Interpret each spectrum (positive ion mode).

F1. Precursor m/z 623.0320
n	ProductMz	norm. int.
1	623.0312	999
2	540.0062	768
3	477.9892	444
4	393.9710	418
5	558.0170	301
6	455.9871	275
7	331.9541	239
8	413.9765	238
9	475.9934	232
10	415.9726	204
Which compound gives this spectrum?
No annotation. Retention 20.0 min.

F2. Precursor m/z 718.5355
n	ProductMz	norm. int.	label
1	577.5184	999	C37H69O4+
2	547.4719	669	C35H63O4+
3	718.5363	426	C39H77NO8P+ (precursor)
4	95.0852	373	C7H11+
5	578.5219	349
6	121.1010	256	C9H13+
7	548.4750	223
8	135.1163	219	C10H15+
9	81.0696	207	C6H9+
10	109.1011	206	C8H13+
Identity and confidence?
Level 3: PE 34:1 | C39H76NO8P | [M+H]+. Retention 20.1 min.

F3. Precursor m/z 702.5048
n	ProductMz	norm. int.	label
1	561.4881	999	C36H65O4+
2	702.5053	474	C38H73NO8P+ (precursor)
3	562.4913	379
4	95.0859	311	C7H11+
5	121.1014	260	C9H13+
6	81.0701	218	C6H9+
7	135.1168	216	C10H15+
8	83.0857	212	C6H11+
9	97.1015	200	C7H13+
10	237.2222	163	C16H29O+
What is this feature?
[M+H]+ of PE 33:2, C38H72NO8P (rule-based lipid annotation). Retention 23.4 min.

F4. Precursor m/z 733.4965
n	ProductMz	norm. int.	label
1	561.4871	999	C36H65O4+
2	378.2541	505
3	591.5326	336	C38H71O4+
4	562.4897	335
5	95.0854	258	C7H11+
6	81.0700	210	C6H9+
7	392.2696	194
8	121.1008	173	C9H13+
9	97.1013	169	C7H13+
10	109.1006	167	C8H13+
What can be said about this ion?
Likely formula C39H73O10P ([M+H]+, ion C39H74O10P+). Likely class: Glycerophospholipids. Estimated probability 0.95. Retention 20.5 min.

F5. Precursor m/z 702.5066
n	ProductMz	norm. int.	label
1	561.4871	999	C36H65O4+
2	702.5059	494	C38H73NO8P+ (precursor)
3	562.4916	372
4	95.0857	235	C7H11+
5	135.1169	184	C10H15+
6	121.1016	165	C9H13+
7	83.0859	156	C6H11+
8	109.1012	150	C8H13+
9	97.1013	147	C7H13+
10	237.2216	131	C16H29O+
Identity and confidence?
Lipid: PE 33:2 (C38H72NO8P, [M+H]+). Retention 23.2 min.

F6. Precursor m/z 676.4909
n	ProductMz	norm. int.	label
1	535.4709	999	C34H63O4+
2	536.4752	390
3	676.4903	334	C36H71NO8P+ (precursor)
4	95.0858	225	C7H11+
5	109.1010	119	C8H13+
6	97.1010	89	C7H13+
7	121.1012	85	C9H13+
8	135.1164	78	C10H15+
9	237.2216	78	C16H29O+
10	81.0692	77	C6H9+
Best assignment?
Level 3: PE 31:1 | C36H70NO8P | [M+H]+. Retention 23.5 min.

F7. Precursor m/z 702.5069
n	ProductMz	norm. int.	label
1	561.4862	999	C36H65O4+
2	702.5049	511	C38H73NO8P+ (precursor)
3	562.4919	358
4	95.0859	336	C7H11+
5	121.1010	302	C9H13+
6	135.1171	268	C10H15+
7	81.0700	242	C6H9+
8	83.0858	235	C6H11+
9	97.1010	235	C7H13+
10	109.1014	206	C8H13+
What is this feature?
Fragments are those of a phosphatidylethanolamine. Mass fits PE 33:2, C38H72NO8P, as [M+H]+. Retention 23.2 min.

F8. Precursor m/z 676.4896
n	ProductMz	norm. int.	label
1	535.4719	999	C34H63O4+
2	536.4758	347
3	676.4905	309	C36H71NO8P+ (precursor)
4	95.0854	250	C7H11+
5	81.0698	197	C6H9+
6	135.1173	150	C10H15+
7	83.0853	145	C6H11+
8	97.1012	141	C7H13+
9	109.1012	132	C8H13+
10	663.4534	114
Best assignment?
Level 3: PE 31:1 | C36H70NO8P | [M+H]+. Retention 23.3 min.

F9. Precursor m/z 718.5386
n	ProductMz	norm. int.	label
1	577.5208	999	C37H69O4+
2	578.5236	380
3	718.5380	361	C39H77NO8P+ (precursor)
4	378.2544	313
5	95.0853	262	C7H11+
6	109.1013	142	C8H13+
7	81.0705	133	C6H9+
8	97.1017	132	C7H13+
9	83.0856	131	C6H11+
10	135.1176	130	C10H15+
Which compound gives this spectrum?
Fragments are those of a phosphatidylethanolamine. Mass fits PE 34:1, C39H76NO8P, as [M+H]+. Retention 21.1 min.

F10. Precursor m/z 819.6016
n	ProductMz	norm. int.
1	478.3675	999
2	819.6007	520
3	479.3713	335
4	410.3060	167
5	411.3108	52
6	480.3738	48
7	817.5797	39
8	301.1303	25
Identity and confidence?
Unknown. Retention 20.8 min.

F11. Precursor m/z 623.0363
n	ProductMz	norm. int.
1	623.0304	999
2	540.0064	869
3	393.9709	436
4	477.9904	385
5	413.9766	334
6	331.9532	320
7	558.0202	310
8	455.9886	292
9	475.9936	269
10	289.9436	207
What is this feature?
Unassigned. Retention 21.0 min.

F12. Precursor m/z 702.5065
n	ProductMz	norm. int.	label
1	561.4865	999	C36H65O4+
2	702.5061	473	C38H73NO8P+ (precursor)
3	95.0859	401	C7H11+
4	562.4894	346
5	81.0702	245	C6H9+
6	135.1172	245	C10H15+
7	97.1017	242	C7H13+
8	121.1015	240	C9H13+
9	83.0859	220	C6H11+
10	109.1011	172	C8H13+
Best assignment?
PE 33:2, C38H72NO8P, [M+H]+; phosphatidylethanolamine by its class-specific fragments. Retention 23.2 min.

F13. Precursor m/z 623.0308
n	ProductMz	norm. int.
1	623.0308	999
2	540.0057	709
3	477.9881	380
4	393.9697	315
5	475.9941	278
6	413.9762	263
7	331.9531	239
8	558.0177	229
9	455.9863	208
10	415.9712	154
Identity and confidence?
No confident match or formula. Retention 20.0 min.

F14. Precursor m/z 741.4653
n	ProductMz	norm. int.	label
1	195.0024	999	C3H9NaO6P+
2	741.4650	600	C38H71NaO10P+ (precursor)
3	197.0803	142	C10H13O4+
4	95.0859	65	C7H11+
5	121.1013	55	C9H13+
6	135.1162	51	C10H15+
7	109.1019	48	C8H13+
8	97.1002	44	C7H13+
9	120.9651	38
Identity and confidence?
Likely formula C38H71O10P ([M+Na]+, ion C38H71NaO10P+). Likely class: Glycerophospholipids. Estimated probability 0.95. Retention 20.1 min.

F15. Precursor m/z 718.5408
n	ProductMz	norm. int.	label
1	577.5196	999	C37H69O4+
2	718.5388	553	C39H77NO8P+ (precursor)
3	95.0853	549	C7H11+
4	109.1010	406	C8H13+
5	378.2545	401
6	81.0701	364	C6H9+
7	578.5234	358
8	97.1013	280	C7H13+
9	138.0551	262	C7H8NO2+
10	121.1015	254	C9H13+
Identity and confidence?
Lipid: PE 34:1 (C39H76NO8P, [M+H]+). Retention 20.8 min.

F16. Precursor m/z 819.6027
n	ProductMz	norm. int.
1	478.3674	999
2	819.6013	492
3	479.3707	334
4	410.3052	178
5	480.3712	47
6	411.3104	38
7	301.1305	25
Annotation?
No annotation. Retention 20.9 min.

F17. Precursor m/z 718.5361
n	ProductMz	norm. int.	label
1	577.5189	999	C37H69O4+
2	718.5381	418	C39H77NO8P+ (precursor)
3	578.5221	391
4	95.0854	379	C7H11+
5	378.2546	330
6	81.0697	283	C6H9+
7	109.1013	250	C8H13+
8	83.0856	215	C6H11+
9	97.1012	213	C7H13+
10	310.1912	211
What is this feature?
phosphatidylethanolamine; PE 34:1; C39H76NO8P; [M+H]+. Retention 20.5 min.

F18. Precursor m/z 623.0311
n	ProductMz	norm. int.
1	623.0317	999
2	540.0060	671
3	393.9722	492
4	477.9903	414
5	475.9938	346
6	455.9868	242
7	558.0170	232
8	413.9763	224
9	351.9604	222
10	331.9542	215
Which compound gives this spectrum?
Unknown. Retention 20.9 min.

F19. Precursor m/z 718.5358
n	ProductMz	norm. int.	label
1	577.5178	999	C37H69O4+
2	547.4714	693	C35H63O4+
3	718.5357	493	C39H77NO8P+ (precursor)
4	578.5229	352
5	95.0853	342	C7H11+
6	81.0698	254	C6H9+
7	121.1009	230	C9H13+
8	548.4743	227
9	378.2539	225
10	97.1011	219	C7H13+
Identity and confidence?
Lipid: PE 34:1 (C39H76NO8P, [M+H]+). Retention 20.0 min.

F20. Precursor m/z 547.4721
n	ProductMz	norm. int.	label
1	547.4716	999	C35H63O4+ (precursor)
2	95.0855	228	C7H11+
3	81.0697	204	C6H9+
4	121.1011	181	C9H13+
5	83.0857	151	C6H11+
6	109.1012	111	C8H13+
7	135.1169	107	C10H15+
8	93.0696	101	C7H9+
9	97.1010	101	C7H13+
10	107.0850	76	C8H11+
Best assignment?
Ion formula C35H63O4+; adduct and structure open. Likely class: Glycerolipids. Estimated probability 0.99. Retention 20.1 min.

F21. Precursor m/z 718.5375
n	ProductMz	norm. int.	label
1	577.5175	999	C37H69O4+
2	718.5353	463	C39H77NO8P+ (precursor)
3	578.5210	366
4	547.4712	260	C35H63O4+
5	95.0853	250	C7H11+
6	109.1006	180	C8H13+
7	378.2544	180
8	83.0854	156	C6H11+
9	81.0697	156	C6H9+
10	97.1009	142	C7H13+
What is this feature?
PE 34:1, C39H76NO8P, [M+H]+; phosphatidylethanolamine by its class-specific fragments. Retention 20.3 min.

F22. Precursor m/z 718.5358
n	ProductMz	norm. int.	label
1	577.5184	999	C37H69O4+
2	718.5369	472	C39H77NO8P+ (precursor)
3	578.5205	364
4	95.0857	295	C7H11+
5	268.1696	279	C18H22NO+
6	378.2531	274
7	310.1907	195
8	97.1010	169	C7H13+
9	109.1011	167	C8H13+
10	81.0703	146	C6H9+
Annotation?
phosphatidylethanolamine; PE 34:1; C39H76NO8P; [M+H]+. Retention 20.6 min.

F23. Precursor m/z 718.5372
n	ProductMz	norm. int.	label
1	577.5174	999	C37H69O4+
2	718.5356	468	C39H77NO8P+ (precursor)
3	578.5209	379
4	378.2542	340
5	95.0854	259	C7H11+
6	109.1011	195	C8H13+
7	83.0859	161	C6H11+
8	310.1902	158
9	81.0695	142	C6H9+
10	97.1017	135	C7H13+
What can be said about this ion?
Level 3: PE 34:1 | C39H76NO8P | [M+H]+. Sum composition; the individual chains are not resolved. Retention 20.8 min.

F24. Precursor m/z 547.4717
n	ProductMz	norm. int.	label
1	547.4714	999	C35H63O4+ (precursor)
2	95.0854	294	C7H11+
3	81.0699	251	C6H9+
4	121.1008	211	C9H13+
5	83.0853	164	C6H11+
6	93.0692	161	C7H9+
7	135.1165	160	C10H15+
8	107.0854	128	C8H11+
9	109.1009	122	C8H13+
10	97.1010	113	C7H13+
Annotation?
Ion formula C35H63O4+; adduct and structure open. Likely class: Glycerolipids. Estimated probability 0.99. Retention 20.0 min.

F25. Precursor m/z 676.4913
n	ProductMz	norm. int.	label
1	535.4709	999	C34H63O4+
2	536.4750	408
3	676.4892	334	C36H71NO8P+ (precursor)
4	95.0856	185	C7H11+
5	663.4512	157
6	109.1008	144	C8H13+
7	495.2640	118
8	83.0857	115	C6H11+
9	121.1010	106	C9H13+
10	85.1007	96	C6H13+
Best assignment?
PE 31:1, C36H70NO8P, [M+H]+; phosphatidylethanolamine by its class-specific fragments. Retention 23.3 min.

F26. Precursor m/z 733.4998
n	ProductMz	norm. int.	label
1	561.4883	999	C36H65O4+
2	591.5346	391	C38H71O4+
3	562.4897	388
4	95.0855	308	C7H11+
5	121.1006	245	C9H13+
6	392.2687	242
7	135.1171	240	C10H15+
8	81.0697	218	C6H9+
9	109.1007	198	C8H13+
10	83.0858	197	C6H11+
Best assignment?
Likely formula C39H73O10P ([M+H]+, ion C39H74O10P+). Likely class: Glycerophospholipids. Estimated probability 0.97. Retention 20.4 min.

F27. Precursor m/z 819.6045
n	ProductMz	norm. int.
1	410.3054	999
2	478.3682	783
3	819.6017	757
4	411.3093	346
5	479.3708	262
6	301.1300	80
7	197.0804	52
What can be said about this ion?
Unassigned. Retention 20.5 min.

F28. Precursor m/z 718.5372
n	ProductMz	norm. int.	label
1	577.5190	999	C37H69O4+
2	718.5382	445	C39H77NO8P+ (precursor)
3	578.5222	353
4	95.0857	263	C7H11+
5	547.4721	227	C35H63O4+
6	378.2551	190
7	81.0700	176	C6H9+
8	83.0854	175	C6H11+
9	109.1012	153	C8H13+
10	97.1014	137	C7H13+
Annotation?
[M+H]+ of PE 34:1, C39H76NO8P (rule-based lipid annotation). Retention 20.3 min.

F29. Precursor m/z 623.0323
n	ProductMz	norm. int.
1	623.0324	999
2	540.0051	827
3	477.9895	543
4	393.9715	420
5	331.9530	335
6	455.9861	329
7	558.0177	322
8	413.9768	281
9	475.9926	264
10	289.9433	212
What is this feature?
No annotation. Retention 20.4 min.

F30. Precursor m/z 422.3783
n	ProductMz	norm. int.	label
1	422.3776	999	C30H48N+ (precursor)
2	336.2671	194	C24H34N+ loss of C6H14
3	134.0959	127	C9H12N+
4	148.1121	108	C10H14N+
5	337.2716	74
6	162.1269	42	C11H16N+
7	105.0700	35	C8H9+
What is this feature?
Likely formula C30H47N ([M+H]+, ion C30H48N+). Likely class: Benzene and substituted derivatives. Estimated probability 0.72. Retention 21.5 min.

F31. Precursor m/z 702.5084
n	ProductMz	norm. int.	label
1	561.4869	999	C36H65O4+
2	702.5049	438	C38H73NO8P+ (precursor)
3	95.0856	423	C7H11+
4	562.4895	381
5	81.0700	353	C6H9+
6	135.1167	340	C10H15+
7	83.0858	316	C6H11+
8	121.1014	311	C9H13+
9	97.1014	231	C7H13+
10	109.1013	231	C8H13+
Which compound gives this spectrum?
phosphatidylethanolamine; PE 33:2; C38H72NO8P; [M+H]+. Retention 23.4 min.

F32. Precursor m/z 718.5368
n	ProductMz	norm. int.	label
1	577.5173	999	C37H69O4+
2	718.5356	495	C39H77NO8P+ (precursor)
3	578.5206	370
4	95.0854	284	C7H11+
5	378.2528	280
6	268.1692	218	C18H22NO+
7	310.1909	206
8	97.1014	154	C7H13+
9	109.1008	151	C8H13+
10	83.0854	150	C6H11+
Identity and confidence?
[M+H]+ of PE 34:1, C39H76NO8P (rule-based lipid annotation). Retention 20.6 min.

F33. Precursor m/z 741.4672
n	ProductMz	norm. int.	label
1	195.0027	999	C3H9NaO6P+
2	741.4664	607	C38H71NaO10P+ (precursor)
3	197.0801	219	C10H13O4+
4	121.1006	67	C9H13+
5	95.0854	54	C7H11+
6	237.2217	54	C16H29O+
7	123.1163	52	C9H15+
8	81.0705	50	C6H9+
9	135.1170	49	C10H15+
10	109.1005	48	C8H13+
Which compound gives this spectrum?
Likely formula C38H71O10P ([M+Na]+, ion C38H71NaO10P+). Likely class: Glycerophospholipids. Estimated probability 0.95. Retention 20.1 min.

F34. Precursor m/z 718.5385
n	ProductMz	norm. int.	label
1	577.5184	999	C37H69O4+
2	718.5370	441	C39H77NO8P+ (precursor)
3	578.5223	335
4	95.0853	266	C7H11+
5	378.2545	226
6	547.4731	209	C35H63O4+
7	97.1007	197	C7H13+
8	81.0697	187	C6H9+
9	109.1010	168	C8H13+
10	83.0853	138	C6H11+
Identity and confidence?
PE 34:1, C39H76NO8P, [M+H]+; phosphatidylethanolamine by its class-specific fragments. Retention 20.3 min.

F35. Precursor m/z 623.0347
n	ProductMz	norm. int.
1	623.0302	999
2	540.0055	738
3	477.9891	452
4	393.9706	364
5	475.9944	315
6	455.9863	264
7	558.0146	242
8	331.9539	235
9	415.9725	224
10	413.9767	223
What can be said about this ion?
Not annotated. Retention 20.4 min.

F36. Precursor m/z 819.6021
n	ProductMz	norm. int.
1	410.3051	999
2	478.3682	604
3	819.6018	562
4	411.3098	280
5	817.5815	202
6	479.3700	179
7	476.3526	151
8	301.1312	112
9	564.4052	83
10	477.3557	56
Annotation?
No confident match or formula. Retention 20.3 min.

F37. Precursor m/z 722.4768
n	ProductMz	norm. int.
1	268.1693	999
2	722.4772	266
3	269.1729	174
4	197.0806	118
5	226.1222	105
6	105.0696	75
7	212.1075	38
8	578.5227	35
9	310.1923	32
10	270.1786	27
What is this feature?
No confident match or formula. Retention 20.6 min.

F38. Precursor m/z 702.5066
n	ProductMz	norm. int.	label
1	561.4877	999	C36H65O4+
2	702.5056	425	C38H73NO8P+ (precursor)
3	95.0857	358	C7H11+
4	562.4899	323
5	135.1170	293	C10H15+
6	81.0699	269	C6H9+
7	121.1012	244	C9H13+
8	83.0857	216	C6H11+
9	97.1011	188	C7H13+
10	109.1014	174	C8H13+
Identity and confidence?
PE 33:2, C38H72NO8P, [M+H]+; phosphatidylethanolamine by its class-specific fragments. Retention 23.4 min.

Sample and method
Sample origin: Pseudoalteromonas
Mass spectrometer: impact II
This injection: material: bacterial culture from coral isolate; extract: dried (lyophilized) material
